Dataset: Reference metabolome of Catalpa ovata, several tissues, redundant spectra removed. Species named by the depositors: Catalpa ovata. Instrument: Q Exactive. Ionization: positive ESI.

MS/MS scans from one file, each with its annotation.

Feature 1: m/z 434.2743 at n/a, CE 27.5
81.0704 (100, C6H9+), 95.0859 (54, C7H11+), 105.0702 (66, C8H9+), 107.0859 (77, C8H11+), 119.0856 (53, C9H11+), 145.1009 (86, C11H13+), 159.1167 (65, C12H15+), 161.1323 (53, C12H17+), 163.0391 (64, C9H7O3+), 163.1480 (65, C12H19+)
Result: Ion C21H40NO8+, likely [M+NH4]+ of C21H36O8; structure open. Estimated probability 0.94.

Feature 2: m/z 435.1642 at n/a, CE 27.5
83.0497 (22, C5H7O+), 107.0494 (22, C7H7O+), 135.0440 (14, C8H7O2+), 163.0388 (77, C9H7O3+), 167.0702 (51, C9H11O3+), 172.0515 (17, C11H8O2+•), 181.0493 (100, C9H9O4+), 233.0804 (83, C13H13O4+), 263.0918 (14, C14H15O5+ loss of C8H12O4), 417.1539 (41, C22H25O8+ loss of H2O)
Result: Ion C22H27O9+, likely [M+H]+ of C22H26O9; structure open. Estimated probability 0.97.
Possible structures for C22H26O9 [M+H]+ (probability): Ciwujiatone, COc1cc(C(=O)C2COC(c3cc(OC)c(O)c(OC)c3)C2CO)cc(OC)c1O, p=45%; none of these, p=55%

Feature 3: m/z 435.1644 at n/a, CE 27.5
65.0393 (8, C5H5+), 85.0289 (10, C4H5O2+), 107.0493 (17, C7H7O+), 145.0645 (11, C10H9O+), 167.0703 (51, C9H11O3+), 172.0519 (11, C11H8O2+•), 181.0493 (100, C9H9O4+), 233.0805 (64, C13H13O4+), 263.0916 (12, C14H15O5+ loss of C8H12O4), 417.1538 (32, C22H25O8+ loss of H2O)
Result: Ion C22H27O9+, likely [M+H]+ of C22H26O9; structure open. Estimated probability 0.99.
Possible structures for C22H26O9 [M+H]+ (probability): Ciwujiatone, COc1cc(C(=O)C2COC(c3cc(OC)c(O)c(OC)c3)C2CO)cc(OC)c1O, p=45%; none of these, p=55%

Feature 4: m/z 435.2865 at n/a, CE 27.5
57.0343 (5, C3H5O+), 57.0706 (5, C4H9+), 67.0549 (3), 71.0861 (5, C5H11+), 81.0704 (4), 85.1017 (2), 95.0859 (3), 109.1014 (3), 112.9999 (91, CH6O4P+), 169.0258 (100, C4H10O5P+)
Result: Ion C22H44O6P+, likely [M+H]+ of C22H43O6P; structure open. Estimated probability 0.97.
Possible structures for C22H43O6P [M+H]+ (probability): CCCCCCCCC=CCCCCCCC=COCC(O)COP(=O)(O)OC (in silico), p=15%; none of these, p=85%

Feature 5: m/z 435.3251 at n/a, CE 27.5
67.0550 (48, C5H7+), 81.0704 (44, C6H9+), 93.0703 (42, C7H9+), 95.0859 (58, C7H11+), 105.0701 (45, C8H9+), 107.0858 (56, C8H11+), 119.0857 (68, C9H11+), 145.1010 (49, C11H13+), 201.1637 (47, C15H21+), 435.3262 (100, C30H43O2+ (precursor))
Result: Composition C30H43O2+; not identified further. Estimated probability 1.00.

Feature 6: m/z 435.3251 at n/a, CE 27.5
95.0860 (29, C7H11+), 119.0857 (79, C9H11+), 133.1011 (34, C10H13+), 145.1011 (48, C11H13+), 159.1167 (51, C12H15+), 187.1480 (37, C14H19+), 189.1636 (39, C14H21+), 201.1637 (34, C15H21+), 213.1635 (29, C16H21+), 435.3258 (100, C30H43O2+ (precursor))
Result: Composition C30H43O2+; not identified further. Estimated probability 1.00.

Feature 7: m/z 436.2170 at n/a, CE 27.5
69.0342 (23, C4H5O+), 81.0341 (25, C5H5O+), 85.0289 (57, C4H5O2+), 91.0546 (23, C7H7+), 93.0703 (87, C7H9+), 97.0287 (25, C5H5O2+), 105.0185 (23), 107.0858 (100, C8H11+), 127.0390 (43, C6H7O3+), 135.1167 (52, C10H15+)
Result: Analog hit: 2-[(2E)-4-hydroxy-3,7-dimethylocta-2,6-dienoxy]-6-(hydroxymethyl)oxane-3,4,5-triol | CC(C)=CCC(O)C(C)=CCOC1OC(CO)C(O)C(O)C1O | [M+NH4]+ | delta +86.0004 | +C3H2O3. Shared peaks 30, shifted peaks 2. Ion C19H34NO10+, neutral C19H30O10. Suggests a malonyl group added. The scaffold is a hypothesis.

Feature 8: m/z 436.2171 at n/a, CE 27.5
69.0342 (24, C4H5O+), 81.0341 (23, C5H5O+), 85.0289 (53, C4H5O2+), 91.0546 (35, C7H7+), 93.0703 (94, C7H9+), 97.0288 (28, C5H5O2+), 105.0185 (29), 107.0858 (100, C8H11+), 127.0390 (34, C6H7O3+), 135.1167 (71, C10H15+)
Result: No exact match. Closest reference: 2-[(2E)-4-hydroxy-3,7-dimethylocta-2,6-dienoxy]-6-(hydroxymethyl)oxane-3,4,5-triol, CC(C)=CCC(O)C(C)=CCOC1OC(CO)C(O)C(O)C1O ([M+NH4]+ 350.2173), shifted by +86.0004 (+C3H2O3). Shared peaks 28, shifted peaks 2. Formula C19H30O10, [M+NH4]+. The formula is firmer than the structure.

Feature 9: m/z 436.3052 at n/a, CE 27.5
57.0707 (7, C4H9+), 67.0549 (18, C5H7+), 70.0658 (18, C4H8N+), 88.0762 (22, C4H10NO+), 102.0916 (19, C5H12NO+), 109.1013 (10, C8H13+), 163.0387 (93, C9H7O3+), 207.0650 (95, C11H11O4+), 256.2631 (63, C16H34NO+ loss of C9H8O4), 436.3055 (100, C25H42NO5+ (precursor))
Result: Ion formula probably C25H42NO5+. Estimated probability 0.80.

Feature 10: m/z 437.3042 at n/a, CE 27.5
95.0859 (56, C7H11+), 105.0701 (54, C8H9+), 107.0857 (63, C8H11+), 119.0856 (100, C9H11+), 145.1009 (62, C11H13+), 159.1167 (44, C12H15+), 187.1478 (55, C14H19+), 213.1635 (51), 391.2989 (60, C28H39O+ loss of CH2O2), 437.3043 (74, C29H41O3+ (precursor))
Result: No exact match. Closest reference: enoxolone, CC1(C(=O)O)CCC2(C)CCC3(C)C(=CC(=O)C4C5(C)CCC(O)C(C)(C)C5CCC43C)C2C1 ([M+H-H2O]+ 453.3363), shifted by -16.0313 (-CH4). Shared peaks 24, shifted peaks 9. Ion formula C29H41O3+. The link is tentative.

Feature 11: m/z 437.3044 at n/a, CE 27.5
95.0860 (49, C7H11+), 105.0702 (49, C8H9+), 107.0858 (52, C8H11+), 119.0857 (92, C9H11+), 145.1011 (67, C11H13+), 173.1324 (43, C13H17+), 187.1479 (62, C14H19+), 201.1636 (44, C15H21+), 391.2990 (43, C28H39O+ loss of CH2O2), 437.3046 (100, C29H41O3+ (precursor))
Result: Level 3: related to the [M+H-H2O]+ ion of enoxolone, CC1(C(=O)O)CCC2(C)CCC3(C)C(=CC(=O)C4C5(C)CCC(O)C(C)(C)C5CCC43C)C2C1, with -CH4 (-16.0313 Da). (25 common, 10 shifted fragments) That gives C29H41O3+. Treat the relationship as a lead only.

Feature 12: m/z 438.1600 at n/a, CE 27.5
60.0452 (78, C2H6NO+), 69.0342 (45, C4H5O+), 85.0288 (77, C4H5O2+), 123.0436 (46, C7H7O2+), 149.0597 (100, C9H9O2+), 165.0546 (48, C9H9O3+), 204.0860 (58, C8H14NO5+), 226.1071 (45, C11H16NO4+), 240.0863 (53, C11H14NO5+ loss of C6H14O7), 258.0973 (90, C11H16NO6+ loss of C6H12O6)
Result: Composition C17H28NO12+; not identified further. Estimated probability 0.97.

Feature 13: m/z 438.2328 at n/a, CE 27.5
69.0341 (12, C4H5O+), 71.0862 (50, C5H11+), 81.0340 (10, C5H5O+), 81.0705 (10, C6H9+), 85.0289 (18, C4H5O2+), 97.0287 (11, C5H5O2+), 99.0807 (100, C6H11O+), 127.0390 (12, C6H7O3+), 129.1275 (14, C8H17O+), 173.1535 (63, C10H21O2+)
Result: Ion C19H36NO10+, likely [M+NH4]+ of C19H32O10; structure open. Estimated probability 0.94.

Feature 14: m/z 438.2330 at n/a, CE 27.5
81.0704 (100, C6H9+), 85.0289 (31, C4H5O2+), 87.0082 (17, C3H3O3+), 95.0859 (40, C7H11+), 97.0289 (18, C5H5O2+), 105.0185 (34, C3H5O4+), 127.0390 (21, C6H7O3+), 137.1323 (24, C10H17+), 155.1430 (16, C10H19O+), 257.0442 (16)
Result: Ion C19H36NO10+, likely [M+NH4]+ of C19H32O10; structure open. Estimated probability 0.96.

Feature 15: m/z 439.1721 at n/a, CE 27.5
67.0549 (15, C5H7+), 81.0340 (60, C5H5O+), 81.0704 (19, C6H9+), 91.0547 (16, C7H7+), 95.0495 (20, C6H7O+), 98.9845 (65, H4O4P+), 105.0701 (15, C8H9+), 155.0100 (18, C3H8O5P+), 193.1222 (26, C12H17O2+), 267.1587 (100, C15H23O4+ loss of C3H9O6P)
Result: Ion C18H32O10P+, likely [M+H]+ of C18H31O10P; structure open. Likely class: Glycerophospholipids. Estimated probability 0.92.
Possible structures for C18H31O10P [M+H]+ (probability): O=C(CCCCCCCc1ccco1)OCC(O)COP(=O)(O)OCC(O)CO (in silico), p=11%; none of these, p=89%

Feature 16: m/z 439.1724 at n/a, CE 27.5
81.0340 (59, C5H5O+), 81.0704 (15, C6H9+), 91.0547 (13, C7H7+), 93.0704 (10, C7H9+), 95.0494 (18, C6H7O+), 98.9845 (30, H4O4P+), 105.0701 (14, C8H9+), 119.0857 (11, C9H11+), 193.1221 (18, C12H17O2+), 267.1588 (100, C15H23O4+ loss of C3H9O6P)
Result: Ion C18H32O10P+, likely [M+H]+ of C18H31O10P; structure open. Estimated probability 0.92.
Possible structures for C18H31O10P [M+H]+ (probability): O=C(CCCCCCCc1ccco1)OCC(O)COP(=O)(O)OCC(O)CO (in silico), p=11%; none of these, p=89%

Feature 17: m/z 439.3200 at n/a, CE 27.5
81.0704 (68, C6H9+), 93.0703 (72, C7H9+), 95.0859 (83, C7H11+), 105.0701 (82, C8H9+), 107.0857 (94, C8H11+), 119.0855 (92, C9H11+), 145.1009 (60, C11H13+), 159.1169 (59, C12H15+), 421.3093 (65, C29H41O2+ loss of H2O), 439.3200 (100, C29H43O3+ (precursor))
Result: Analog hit: enoxolone | CC1(C(=O)O)CCC2(C)CCC3(C)C(=CC(=O)C4C5(C)CCC(O)C(C)(C)C5CCC43C)C2C1 | [M+H-H2O]+ | delta -14.0157 | -CH2. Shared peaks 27, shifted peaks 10. Ion formula C29H43O3+. The link is tentative.

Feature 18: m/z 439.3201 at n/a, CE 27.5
83.0497 (55, C5H7O+), 95.0859 (43, C7H11+), 105.0701 (40, C8H9+), 107.0857 (60, C8H11+), 119.0857 (41, C9H11+), 215.1791 (60, C16H23+), 227.1791 (89, C17H23+), 273.1843 (64, C18H25O2+ loss of C11H18O), 393.3146 (100, C28H41O+ loss of CH2O2), 439.3200 (48, C29H43O3+ (precursor))
Result: Composition C29H43O3+; not identified further. Estimated probability 1.00.

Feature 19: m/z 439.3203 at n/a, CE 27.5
81.0705 (64, C6H9+), 93.0703 (68, C7H9+), 95.0860 (75, C7H11+), 99.0808 (57, C6H11O+), 105.0702 (83, C8H9+), 107.0858 (79, C8H11+), 119.0856 (100, C9H11+), 145.1011 (72, C11H13+), 147.1167 (57, C11H15+), 439.3204 (81, C29H43O3+ (precursor))
Result: Composition C29H43O3+; not identified further. Estimated probability 1.00.

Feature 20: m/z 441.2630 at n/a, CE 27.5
79.0549 (23, C6H7+), 81.0705 (28, C6H9+), 95.0860 (29, C7H11+), 107.0858 (27, C8H11+), 119.0857 (23, C9H11+), 145.0647 (84, C10H9O+), 273.1482 (35, C17H21O3+ loss of C10H16O2), 349.2159 (36, C24H29O2+ loss of C3H8O3), 367.2263 (57, C24H31O3+ loss of C3H6O2), 441.2634 (100, C27H37O5+ (precursor))
Result: Composition C27H37O5+; not identified further. Estimated probability 0.93.

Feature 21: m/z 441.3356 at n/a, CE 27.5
95.0859 (55, C7H11+), 105.0701 (78, C8H9+), 107.0857 (70, C8H11+), 119.0855 (100, C9H11+), 131.0854 (58, C10H11+), 133.1010 (61, C10H13+), 145.1009 (55, C11H13+), 147.1165 (73, C11H15+), 201.1634 (63, C15H21+), 441.3354 (96, C29H45O3+ (precursor))
Result: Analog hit: Asiatic Acid | CC1CCC2(C(=O)O)CCC3(C)C(=CCC4C5(C)CC(O)C(O)C(C)(CO)C5CCC43C)C2C1C | [M+H-H2O]+ | delta -30.0106 | -CH2O. (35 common, 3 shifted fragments) Ion formula C29H45O3+. The scaffold is a hypothesis.

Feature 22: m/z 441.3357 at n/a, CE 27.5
93.0703 (59, C7H9+), 95.0859 (56, C7H11+), 105.0702 (54, C8H9+), 107.0858 (89, C8H11+), 119.0856 (77, C9H11+), 121.1013 (56, C9H13+), 133.1011 (53, C10H13+), 147.1167 (74, C11H15+), 423.3251 (64, C29H43O2+ loss of H2O), 441.3366 (100, C29H45O3+ (precursor))
Result: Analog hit: 9-acetyl-17-hydroxy-10,14-dimethyl-20-oxahexacyclo[11.9.0.0<2,10>.0<4,9>.0<14, 19>.0<19,21>]docosane | CC(=O)C12CCCCC1CC1C3CC4OC45CC(O)CCC5(C)C3CCC12C | [M+H]+ | delta +54.0470 | +C4H6. (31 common, 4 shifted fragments) Formula C29H44O3, [M+H]+. Treat the relationship as a lead only.

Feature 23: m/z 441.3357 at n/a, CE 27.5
93.0703 (71, C7H9+), 95.0860 (58, C7H11+), 105.0702 (62, C8H9+), 107.0858 (100, C8H11+), 119.0856 (77, C9H11+), 133.1012 (65, C10H13+), 147.1166 (71, C11H15+), 369.2791 (52), 423.3259 (65, C29H43O2+ loss of H2O), 441.3351 (99, C29H45O3+ (precursor))
Result: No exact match. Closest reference: enoxolone, CC1(C(=O)O)CCC2(C)CCC3(C)C(=CC(=O)C4C5(C)CCC(O)C(C)(C)C5CCC43C)C2C1 ([M+H-H2O]+ 453.3363), shifted by -12.0000 (-C). (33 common, 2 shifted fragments) That gives C29H45O3+. The scaffold is a hypothesis.

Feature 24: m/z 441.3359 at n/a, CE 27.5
93.0704 (69, C7H9+), 95.0860 (62, C7H11+), 105.0702 (64, C8H9+), 107.0858 (100, C8H11+), 119.0857 (86, C9H11+), 133.1012 (67, C10H13+), 147.1168 (87, C11H15+), 369.2786 (71, C25H37O2+ loss of C4H8O), 423.3260 (67, C29H43O2+ loss of H2O), 441.3364 (86, C29H45O3+ (precursor))
Result: Composition C29H45O3+; not identified further. Estimated probability 1.00.

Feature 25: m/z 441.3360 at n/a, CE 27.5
93.0704 (50, C7H9+), 95.0859 (60, C7H11+), 105.0701 (62, C8H9+), 107.0858 (63, C8H11+), 119.0857 (80, C9H11+), 133.1011 (87, C10H13+), 175.1480 (100, C13H19+), 177.1637 (90, C13H21+), 201.1636 (98, C15H21+), 441.3364 (55, C29H45O3+ (precursor))
Result: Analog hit: Asiatic Acid | CC1CCC2(C(=O)O)CCC3(C)C(=CCC4C5(C)CC(O)C(O)C(C)(CO)C5CCC43C)C2C1C | [M+H-H2O]+ | delta -30.0106 | -CH2O. (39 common, 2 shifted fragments) That gives C29H45O3+.

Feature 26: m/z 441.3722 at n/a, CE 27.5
81.0705 (81, C6H9+), 95.0860 (100, C7H11+), 107.0858 (64, C8H11+), 109.1014 (69, C8H13+), 119.0855 (47, C9H11+), 121.1012 (51, C9H13+), 165.0910 (85, C10H13O2+), 191.1792 (59, C14H23+), 423.3626 (100, C30H47O+ loss of H2O), 441.3736 (61, C30H49O2+ (precursor))
Result: Composition C30H49O2+; not identified further. Estimated probability 1.00.

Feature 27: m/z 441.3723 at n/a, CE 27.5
81.0704 (66, C6H9+), 93.0703 (46, C7H9+), 95.0859 (100, C7H11+), 105.0701 (44, C8H9+), 107.0857 (69, C8H11+), 109.1014 (49, C8H13+), 119.0856 (62, C9H11+), 121.1013 (49, C9H13+), 133.1011 (41, C10H13+), 145.1010 (41, C11H13+)
Result: Composition C30H49O2+; not identified further. Estimated probability 1.00.
Possible structures for C30H48O2 [M+H]+ (probability): allobetulone, CC1(C)CCC23CCC4(C)C(CCC5C6(C)CCC(=O)C(C)(C)C6CCC54C)C2C1OC3, p=8%; Betulinaldehyde, C=C(C)C1CCC2(C=O)CCC3(C)C(CCC4C5(C)CCC(O)C(C)(C)C5CCC43C)C12, p=4%; CC1(C)CCC23CCC4(C)C(CCC5C6(C)C(=O)CCC(C)(C)C6CCC54C)C2C1OC3, p=4%; C=C(C=O)C1CCC2(C)CCC3(C)C(CCC4C5(C)CCC(O)C(C)(C)C5CCC43C)C12, p=3%; none of these, p=81%

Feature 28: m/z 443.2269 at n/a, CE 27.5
55.0550 (32, C4H7+), 69.0342 (30, C4H5O+), 83.0497 (47, C5H7O+), 85.0289 (75, C4H5O2+), 101.0600 (23, C5H9O2+), 147.0802 (27, C10H11O+), 163.1116 (100, C11H15O+), 181.1220 (32, C11H17O2+), 263.1640 (49, C16H23O3+ loss of C6H12O6), 281.1742 (28, C16H25O4+ loss of C6H10O5)
Result: Composition C22H35O9+; not identified further. Estimated probability 0.98.

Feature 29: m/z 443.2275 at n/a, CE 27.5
67.0549 (74, C5H7+), 79.0548 (99, C6H7+), 81.0705 (77, C6H9+), 85.0289 (48, C4H5O2+), 91.0546 (79, C7H7+), 93.0703 (100, C7H9+), 105.0702 (69, C8H9+), 119.0856 (47, C9H11+), 147.1166 (51, C11H15+), 281.1746 (71, C16H25O4+ loss of C6H10O5)
Result: Composition C22H35O9+; not identified further. Estimated probability 0.98.

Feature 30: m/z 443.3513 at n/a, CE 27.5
93.0703 (53, C7H9+), 95.0860 (73, C7H11+), 99.0808 (67, C6H11O+), 107.0858 (82, C8H11+), 109.1014 (59, C8H13+), 119.0856 (87, C9H11+), 121.1013 (63, C9H13+), 133.1011 (78, C10H13+), 147.1167 (55, C11H15+), 425.3409 (100, C29H45O2+ loss of H2O)
Result: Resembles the [M+H-H2O]+ spectrum of Panaxatriol (CC1(C)CCCC(C)(C2CCC3(C)C2C(O)CC2C4(C)CCC(O)C(C)(C)C4C(O)CC23C)O1, m/z 459.3833); the precursor differs by -CH4. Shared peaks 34, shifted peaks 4. Ion formula C29H47O3+. The formula is firmer than the structure.
